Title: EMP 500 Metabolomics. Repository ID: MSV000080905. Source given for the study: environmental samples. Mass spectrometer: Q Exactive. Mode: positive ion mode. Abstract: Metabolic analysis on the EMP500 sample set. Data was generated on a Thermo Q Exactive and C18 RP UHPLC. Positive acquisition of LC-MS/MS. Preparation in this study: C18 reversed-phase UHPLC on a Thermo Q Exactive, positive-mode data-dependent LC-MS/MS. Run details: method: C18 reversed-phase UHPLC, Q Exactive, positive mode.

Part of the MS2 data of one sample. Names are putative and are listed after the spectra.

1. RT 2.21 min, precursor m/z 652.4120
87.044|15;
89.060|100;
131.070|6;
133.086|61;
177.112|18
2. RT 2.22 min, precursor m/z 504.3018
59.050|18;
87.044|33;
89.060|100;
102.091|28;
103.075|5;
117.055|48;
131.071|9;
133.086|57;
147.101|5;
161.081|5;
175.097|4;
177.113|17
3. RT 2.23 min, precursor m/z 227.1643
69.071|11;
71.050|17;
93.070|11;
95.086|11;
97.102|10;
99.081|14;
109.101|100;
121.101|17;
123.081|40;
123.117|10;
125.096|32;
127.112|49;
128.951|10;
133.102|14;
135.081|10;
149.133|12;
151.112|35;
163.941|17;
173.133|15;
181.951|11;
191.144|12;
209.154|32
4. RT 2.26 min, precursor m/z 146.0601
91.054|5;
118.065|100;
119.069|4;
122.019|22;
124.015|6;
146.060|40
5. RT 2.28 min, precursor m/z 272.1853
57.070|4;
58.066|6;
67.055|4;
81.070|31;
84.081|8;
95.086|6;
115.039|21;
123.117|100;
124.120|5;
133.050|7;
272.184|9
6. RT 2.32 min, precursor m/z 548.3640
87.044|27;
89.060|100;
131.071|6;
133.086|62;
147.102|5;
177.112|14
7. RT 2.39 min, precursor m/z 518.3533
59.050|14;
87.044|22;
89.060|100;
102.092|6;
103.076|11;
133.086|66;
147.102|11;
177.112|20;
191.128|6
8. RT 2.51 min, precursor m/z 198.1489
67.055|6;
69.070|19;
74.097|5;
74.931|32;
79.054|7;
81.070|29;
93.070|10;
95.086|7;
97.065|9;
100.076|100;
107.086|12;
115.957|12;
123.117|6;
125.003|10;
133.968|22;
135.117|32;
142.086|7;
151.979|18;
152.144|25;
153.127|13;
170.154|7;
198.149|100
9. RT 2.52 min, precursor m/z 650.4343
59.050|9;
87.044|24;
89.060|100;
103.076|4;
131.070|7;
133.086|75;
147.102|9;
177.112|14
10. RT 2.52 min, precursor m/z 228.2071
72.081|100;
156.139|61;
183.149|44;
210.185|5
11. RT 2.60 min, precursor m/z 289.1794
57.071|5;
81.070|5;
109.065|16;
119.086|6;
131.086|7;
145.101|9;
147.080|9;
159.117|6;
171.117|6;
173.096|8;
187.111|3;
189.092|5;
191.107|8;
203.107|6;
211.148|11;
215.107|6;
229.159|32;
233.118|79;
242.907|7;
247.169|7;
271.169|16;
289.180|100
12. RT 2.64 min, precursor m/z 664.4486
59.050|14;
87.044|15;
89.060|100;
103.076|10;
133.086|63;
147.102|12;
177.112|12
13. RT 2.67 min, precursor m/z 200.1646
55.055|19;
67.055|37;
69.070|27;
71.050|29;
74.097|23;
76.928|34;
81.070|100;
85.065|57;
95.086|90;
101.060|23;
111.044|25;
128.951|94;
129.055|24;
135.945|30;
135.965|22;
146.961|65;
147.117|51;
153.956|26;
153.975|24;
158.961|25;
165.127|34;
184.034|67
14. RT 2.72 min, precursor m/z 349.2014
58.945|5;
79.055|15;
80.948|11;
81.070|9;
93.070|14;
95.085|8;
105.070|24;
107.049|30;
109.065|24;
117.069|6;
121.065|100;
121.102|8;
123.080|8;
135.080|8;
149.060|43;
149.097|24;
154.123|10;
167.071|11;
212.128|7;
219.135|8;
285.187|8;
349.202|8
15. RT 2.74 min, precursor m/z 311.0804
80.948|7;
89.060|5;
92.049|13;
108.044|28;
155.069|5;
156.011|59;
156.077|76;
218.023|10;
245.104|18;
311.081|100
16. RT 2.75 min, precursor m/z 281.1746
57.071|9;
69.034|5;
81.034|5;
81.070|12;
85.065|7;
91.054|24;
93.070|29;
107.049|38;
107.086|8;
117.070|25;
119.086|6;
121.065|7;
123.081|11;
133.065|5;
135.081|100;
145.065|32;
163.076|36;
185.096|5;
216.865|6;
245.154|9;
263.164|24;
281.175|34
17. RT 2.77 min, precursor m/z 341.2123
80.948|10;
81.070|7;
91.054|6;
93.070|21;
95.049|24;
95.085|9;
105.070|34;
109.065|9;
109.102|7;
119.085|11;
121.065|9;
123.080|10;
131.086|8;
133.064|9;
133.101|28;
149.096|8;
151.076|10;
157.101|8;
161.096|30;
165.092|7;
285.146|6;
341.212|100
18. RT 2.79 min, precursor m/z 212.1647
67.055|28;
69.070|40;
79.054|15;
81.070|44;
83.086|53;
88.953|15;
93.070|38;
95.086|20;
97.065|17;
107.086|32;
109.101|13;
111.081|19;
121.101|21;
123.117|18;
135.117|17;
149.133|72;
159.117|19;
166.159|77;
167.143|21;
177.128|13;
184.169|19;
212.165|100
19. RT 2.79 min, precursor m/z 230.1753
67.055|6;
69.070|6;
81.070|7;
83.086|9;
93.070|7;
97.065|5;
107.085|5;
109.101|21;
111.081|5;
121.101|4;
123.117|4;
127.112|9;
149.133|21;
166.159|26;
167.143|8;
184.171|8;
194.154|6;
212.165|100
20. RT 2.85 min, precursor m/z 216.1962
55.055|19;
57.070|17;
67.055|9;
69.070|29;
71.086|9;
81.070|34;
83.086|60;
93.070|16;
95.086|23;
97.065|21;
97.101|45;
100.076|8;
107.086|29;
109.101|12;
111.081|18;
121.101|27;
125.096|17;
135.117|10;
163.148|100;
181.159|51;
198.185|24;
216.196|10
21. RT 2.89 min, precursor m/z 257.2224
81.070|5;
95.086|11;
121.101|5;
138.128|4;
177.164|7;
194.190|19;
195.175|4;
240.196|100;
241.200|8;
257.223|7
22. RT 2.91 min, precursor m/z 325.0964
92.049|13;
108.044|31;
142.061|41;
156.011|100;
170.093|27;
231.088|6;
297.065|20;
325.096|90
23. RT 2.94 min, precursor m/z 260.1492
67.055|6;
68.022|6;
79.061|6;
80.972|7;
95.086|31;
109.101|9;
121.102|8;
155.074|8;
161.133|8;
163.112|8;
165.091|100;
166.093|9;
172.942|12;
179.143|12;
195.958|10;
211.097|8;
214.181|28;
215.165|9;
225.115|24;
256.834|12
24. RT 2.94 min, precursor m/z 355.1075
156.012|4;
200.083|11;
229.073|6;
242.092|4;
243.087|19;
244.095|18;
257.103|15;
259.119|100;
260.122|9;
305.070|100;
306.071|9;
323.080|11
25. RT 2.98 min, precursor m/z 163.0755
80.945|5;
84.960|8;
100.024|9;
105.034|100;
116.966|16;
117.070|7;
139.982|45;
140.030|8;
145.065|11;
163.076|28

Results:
1 (652.4120): Formula C28H58O15, ion [M+NH4]+. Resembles HO-PEG14-OH (C(COCCOCCOCCOCCOCCOCCOCCOCCOCCOCCOCCO)OCCOCCO) but not peak for peak; possibly an isomer.
Assigned peaks: 87.044 = C4H7O2+ | 89.060 = C4H9O2+ | 131.070 = C6H11O3+ | 133.086 = C6H13O3+ | 177.112 = C8H17O4+
2 (504.3018): The ion is C21H46NO12+. Class: Carboxylic acids and derivatives. (p = 0.99).
Assigned peaks: 59.050 = C3H7O+ | 87.044 = C4H7O2+ | 89.060 = C4H9O2+ | 103.075 = C5H11O2+ | 117.055 = C5H9O3+ | 131.071 = C6H11O3+ | 133.086 = C6H13O3+ | 147.101 = C7H15O3+ | 161.081 = C7H13O4+ | 175.097 = C8H15O4+ | 177.113 = C8H17O4+
3 (227.1643): Likely formula C13H22O3 ([M+H]+, ion C13H23O3+). (p = 0.87).
Assigned peaks: 69.071 = C5H9+ | 71.050 = C4H7O+ | 93.070 = C7H9+ | 95.086 = C7H11+ | 97.102 = C7H13+ | 99.081 = C6H11O+ | 109.101 = C8H13+ | 121.101 = C9H13+ | 123.081 = C8H11O+ | 123.117 = C9H15+ | 125.096 = C8H13O+ | 127.112 = C8H15O+ | 133.102 = C10H13+ | 149.133 = C11H17+ | 151.112 = C10H15O+ | 173.133 = C13H17+ | 191.144 = C13H19O+ | 209.154 = C13H21O2+
Possible structures for C13H22O3 [M+H]+ (probability): 0.15 6,6-dimethyl-2,5,10-undecanetrione, CC(=O)CCCC(C)(C)C(=O)CCC(C)=O | 0.85 none of these
4 (146.0601): The ion is C9H8NO+. Class: Indoles and derivatives.
Assigned peaks: 91.054 = C7H7+ | 118.065 = C8H8N+ | 146.060 = C9H8NO+ (precursor)
5 (272.1853): The ion is C14H26NO4+.
Assigned peaks: 57.070 = C4H9+ | 58.066 = C3H8N+ | 67.055 = C5H7+ | 81.070 = C6H9+ | 84.081 = C5H10N+ | 95.086 = C7H11+ | 115.039 = C5H7O3+ | 123.117 = C9H15+ | 133.050 = C5H9O4+ | 272.184 = C14H26NO4+ (precursor)
6 (548.3640): Likely formula C24H50O12 ([M+NH4]+, ion C24H54NO12+). Class: Organooxygen compounds. (p = 0.93).
Assigned peaks: 87.044 = C4H7O2+ | 89.060 = C4H9O2+ | 131.071 = C6H11O3+ | 133.086 = C6H13O3+ | 147.102 = C7H15O3+ | 177.112 = C8H17O4+
Possible structures for C24H50O12 [M+NH4]+ (probability): 0.13 CCOCCOCCOCCOCCOCCOCCOCCOCCOCCOCCOCCO (in silico) | 0.87 none of these
7 (518.3533): Likely formula C23H48O11 ([M+NH4]+, ion C23H52NO11+). Class: Organooxygen compounds.
Assigned peaks: 59.050 = C3H7O+ | 87.044 = C4H7O2+ | 89.060 = C4H9O2+ | 103.076 = C5H11O2+ | 133.086 = C6H13O3+ | 147.102 = C7H15O3+ | 177.112 = C8H17O4+ | 191.128 = C9H19O4+
8 (198.1489): The ion is C11H20NO2+. (p = 0.95).
Assigned peaks: 67.055 = C5H7+ | 69.070 = C5H9+ | 74.097 = C4H12N+ | 79.054 = C6H7+ | 81.070 = C6H9+ | 93.070 = C7H9+ | 95.086 = C7H11+ | 97.065 = C6H9O+ | 100.076 = C5H10NO+ | 107.086 = C8H11+ | 123.117 = C9H15+ | 135.117 = C10H15+ | 142.086 = C7H12NO2+ | 152.144 = C10H18N+ | 153.127 = C10H17O+ | 170.154 = C10H20NO+ | 198.149 = C11H20NO2+ (precursor)
9 (650.4343): Likely formula C29H60O14 ([M+NH4]+, ion C29H64NO14+). Class: Organooxygen compounds. (p = 0.92).
Assigned peaks: 59.050 = C3H7O+ | 87.044 = C4H7O2+ | 89.060 = C4H9O2+ | 103.076 = C5H11O2+ | 131.070 = C6H11O3+ | 133.086 = C6H13O3+ | 147.102 = C7H15O3+ | 177.112 = C8H17O4+
10 (228.2071): The ion is C12H26N3O+.
Assigned peaks: 72.081 = C4H10N+ | 156.139 = C9H18NO+ | 183.149 = C10H19N2O+
11 (289.1794): The ion is C18H25O3+.
Assigned peaks: 57.071 = C4H9+ | 81.070 = C6H9+ | 109.065 = C7H9O+ | 119.086 = C9H11+ | 131.086 = C10H11+ | 145.101 = C11H13+ | 147.080 = C10H11O+ | 159.117 = C12H15+ | 171.117 = C13H15+ | 173.096 = C12H13O+ | 187.111 = C13H15O+ | 189.092 = C12H13O2+ | 191.107 = C12H15O2+ | 203.107 = C13H15O2+ | 211.148 = C16H19+ | 215.107 = C14H15O2+ | 229.159 = C16H21O+ | 233.118 = C14H17O3+ | 247.169 = C16H23O2+ | 271.169 = C18H23O2+ | 289.180 = C18H25O3+ (precursor)
12 (664.4486): Likely formula C30H62O14 ([M+NH4]+, ion C30H66NO14+). Class: Organooxygen compounds. (p = 0.97).
Assigned peaks: 59.050 = C3H7O+ | 87.044 = C4H7O2+ | 89.060 = C4H9O2+ | 103.076 = C5H11O2+ | 133.086 = C6H13O3+ | 147.102 = C7H15O3+ | 177.112 = C8H17O4+
13 (200.1646): The ion is C11H22NO2+. (p = 0.96).
Assigned peaks: 55.055 = C4H7+ | 67.055 = C5H7+ | 69.070 = C5H9+ | 71.050 = C4H7O+ | 81.070 = C6H9+ | 85.065 = C5H9O+ | 95.086 = C7H11+ | 101.060 = C5H9O2+ | 147.117 = C11H15+ | 165.127 = C11H17O+
14 (349.2014): The ion is C20H29O5+.
Assigned peaks: 79.055 = C6H7+ | 81.070 = C6H9+ | 93.070 = C7H9+ | 95.085 = C7H11+ | 105.070 = C8H9+ | 107.049 = C7H7O+ | 109.065 = C7H9O+ | 121.065 = C8H9O+ | 121.102 = C9H13+ | 123.080 = C8H11O+ | 135.080 = C9H11O+ | 149.060 = C9H9O2+ | 149.097 = C10H13O+ | 167.071 = C9H11O3+ | 285.187 = C19H25O2+ | 349.202 = C20H29O5+ (precursor)
15 (311.0804): Putatively Sulfadimethoxine (C12H14N4O4S, [M+H]+): COc1cc(NS(=O)(=O)c2ccc(N)cc2)nc(OC)n1.
Assigned peaks: 92.049 = C6H6N+ (*c1ccc(N)cc1) | 108.044 = C6H6NO+ | 156.011 = C6H6NO2S+ (*S(=O)(=O)c1ccc(N)cc1) | 156.077 = C6H10N3O2+ (*Nc1cc(OC)nc(OC)n1) | 218.023 = C6H8N3O4S+ (*S(=O)(=O)Nc1cc(OC)nc(OC)n1) | 245.104 = C12H13N4O2+ | 311.081 = C12H15N4O4S+ (precursor)
16 (281.1746): The ion is C16H25O4+. (p = 1.00).
Assigned peaks: 57.071 = C4H9+ | 69.034 = C4H5O+ | 81.034 = C5H5O+ | 81.070 = C6H9+ | 85.065 = C5H9O+ | 91.054 = C7H7+ | 93.070 = C7H9+ | 107.049 = C7H7O+ | 107.086 = C8H11+ | 117.070 = C9H9+ | 119.086 = C9H11+ | 121.065 = C8H9O+ | 123.081 = C8H11O+ | 133.065 = C9H9O+ | 135.081 = C9H11O+ | 145.065 = C10H9O+ | 163.076 = C10H11O2+ | 185.096 = C13H13O+ | 245.154 = C16H21O2+ | 263.164 = C16H23O3+ | 281.175 = C16H25O4+ (precursor)
17 (341.2123): The ion is C22H29O3+. (p = 1.00).
Assigned peaks: 81.070 = C6H9+ | 91.054 = C7H7+ | 93.070 = C7H9+ | 95.049 = C6H7O+ | 95.085 = C7H11+ | 105.070 = C8H9+ | 109.065 = C7H9O+ | 109.102 = C8H13+ | 119.085 = C9H11+ | 121.065 = C8H9O+ | 123.080 = C8H11O+ | 131.086 = C10H11+ | 133.064 = C9H9O+ | 133.101 = C10H13+ | 149.096 = C10H13O+ | 151.076 = C9H11O2+ | 157.101 = C12H13+ | 161.096 = C11H13O+ | 165.092 = C10H13O2+ | 341.212 = C22H29O3+ (precursor)
18 (212.1647): Level 3: related to the [M+H-H2O]+ ion of Dodecanedioic acid, O=C(O)CCCCCCCCCCC(=O)O, with +HN -O (-0.9840 Da). That gives C12H22NO2+. The formula is firmer than the structure. Co-elutes with 19, which gives this ion as a fragment: possibly formed in the source.
Assigned peaks: 67.055 = C5H7+ | 69.070 = C5H9+ | 79.054 = C6H7+ | 81.070 = C6H9+ | 83.086 = C6H11+ | 93.070 = C7H9+ | 95.086 = C7H11+ | 97.065 = C6H9O+ | 107.086 = C8H11+ | 109.101 = C8H13+ | 111.081 = C7H11O+ | 121.101 = C9H13+ | 123.117 = C9H15+ | 135.117 = C10H15+ | 149.133 = C11H17+ | 159.117 = C12H15+ | 166.159 = C11H20N+ | 167.143 = C11H19O+ | 212.165 = C12H22NO2+ (precursor)
19 (230.1753): The ion is C12H24NO3+. (p = 1.00).
Assigned peaks: 67.055 = C5H7+ | 69.070 = C5H9+ | 81.070 = C6H9+ | 83.086 = C6H11+ | 93.070 = C7H9+ | 97.065 = C6H9O+ | 107.085 = C8H11+ | 109.101 = C8H13+ | 111.081 = C7H11O+ | 121.101 = C9H13+ | 123.117 = C9H15+ | 127.112 = C8H15O+ | 149.133 = C11H17+ | 166.159 = C11H20N+ | 167.143 = C11H19O+ | 184.171 = C11H22NO+ | 194.154 = C12H20NO+ | 212.165 = C12H22NO2+
20 (216.1962): The ion is C12H26NO2+. Class: Fatty Acyls. (p = 1.00).
Assigned peaks: 55.055 = C4H7+ | 57.070 = C4H9+ | 67.055 = C5H7+ | 69.070 = C5H9+ | 71.086 = C5H11+ | 81.070 = C6H9+ | 83.086 = C6H11+ | 93.070 = C7H9+ | 95.086 = C7H11+ | 97.065 = C6H9O+ | 97.101 = C7H13+ | 100.076 = C5H10NO+ | 107.086 = C8H11+ | 109.101 = C8H13+ | 111.081 = C7H11O+ | 121.101 = C9H13+ | 135.117 = C10H15+ | 163.148 = C12H19+ | 181.159 = C12H21O+ | 198.185 = C12H24NO+ | 216.196 = C12H26NO2+ (precursor)
21 (257.2224): The ion is C14H29N2O2+. Class: Fatty Acyls. (p = 0.99).
Assigned peaks: 81.070 = C6H9+ | 95.086 = C7H11+ | 121.101 = C9H13+ | 138.128 = C9H16N+ | 177.164 = C13H21+ | 194.190 = C13H24N+ | 195.175 = C13H23O+ | 240.196 = C14H26NO2+ | 257.223 = C14H29N2O2+ (precursor)
22 (325.0964): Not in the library, but it fragments like sulfacytine (CCn1ccc(NS(=O)(=O)c2ccc(N)cc2)nc1=O) offset by +30.0106 = +CH2O. Formula C13H16N4O4S, [M+H]+. Treat the relationship as a lead only.
Assigned peaks: 92.049 = C6H6N+ | 108.044 = C6H6NO+ | 142.061 = C5H8N3O2+ | 156.011 = C6H6NO2S+ | 170.093 = C7H12N3O2+ | 325.096 = C13H17N4O4S+ (precursor)
23 (260.1492): The ion is C12H22NO5+. (p = 0.97).
Assigned peaks: 67.055 = C5H7+ | 95.086 = C7H11+ | 109.101 = C8H13+ | 121.102 = C9H13+ | 163.112 = C11H15O+ | 165.091 = C10H13O2+ | 211.097 = C11H15O4+
Possible structures for C12H18O5 [M+NH4]+ (probability): 0.12 COC(=O)C1C(=O)OC(C)(C)C1CCC(C)=O | 0.06 methyl 2-hydroxy-2-(2-oxo-5-pentyloxolan-3-ylidene)acetate, CCCCCC1CC(=C(O)C(=O)OC)C(=O)O1 | 0.82 none of these
24 (355.1075): Likely formula C14H18N4O5S ([M+H]+, ion C14H19N4O5S+).
Assigned peaks: 156.012 = C6H6NO2S+ | 200.083 = C11H10N3O+ | 229.073 = C11H9N4O2+ | 242.092 = C13H12N3O2+ | 243.087 = C12H11N4O2+ | 244.095 = C12H12N4O2+• | 257.103 = C13H13N4O2+ | 259.119 = C13H15N4O2+ | 305.070 = C13H13N4O3S+ | 323.080 = C13H15N4O4S+
25 (163.0755): The ion is C10H11O2+.
Assigned peaks: 105.034 = C7H5O+ | 117.070 = C9H9+ | 145.065 = C10H9O+ | 163.076 = C10H11O2+ (precursor)
Possible structures for C10H10O2 [M+H]+ (probability): 0.48 Allyl benzoate, C=CCOC(=O)c1ccccc1 | 0.17 Benzoylacetone, CC(=O)CC(=O)c1ccccc1 | 0.35 none of these
